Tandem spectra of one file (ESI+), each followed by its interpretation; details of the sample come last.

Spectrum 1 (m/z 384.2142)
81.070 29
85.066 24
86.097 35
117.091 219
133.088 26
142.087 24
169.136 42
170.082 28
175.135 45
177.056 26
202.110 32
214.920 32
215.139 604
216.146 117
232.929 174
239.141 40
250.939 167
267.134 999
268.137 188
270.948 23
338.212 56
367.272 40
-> Likely formula C18H29N3O6 ([M+H]+, ion C18H30N3O6+). It comes off at 3.2 min.
Annotated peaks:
117.091 = C6H13O2+
215.139 = C10H19N2O3+
267.134 = C13H19N2O4+

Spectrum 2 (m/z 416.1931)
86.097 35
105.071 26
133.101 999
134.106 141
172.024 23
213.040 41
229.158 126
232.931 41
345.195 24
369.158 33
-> Likely formula C19H26O9 ([M+NH4]+, ion C19H30NO9+). It comes off at 3.3 min.
Structure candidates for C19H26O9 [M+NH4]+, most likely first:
16% CC(C)c1ccc(COC2OC(COC(=O)CC(=O)O)C(O)C(O)C2O)cc1 (in silico)
84% something else
Annotated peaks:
133.101 = C10H13+
213.040 = C9H9O6+
229.158 = C16H21O+

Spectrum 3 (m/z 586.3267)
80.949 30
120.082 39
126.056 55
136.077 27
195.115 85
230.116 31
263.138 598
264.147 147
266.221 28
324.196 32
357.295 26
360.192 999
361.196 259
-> No annotation. It comes off at 3.3 min.

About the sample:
Sample origin: Zea mays
Mass spectrometer: Q-Exactive
Preparation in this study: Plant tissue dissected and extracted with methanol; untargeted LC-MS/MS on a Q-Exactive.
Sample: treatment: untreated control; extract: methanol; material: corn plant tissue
Project: Corn-Bacillus Interaction V
MassIVE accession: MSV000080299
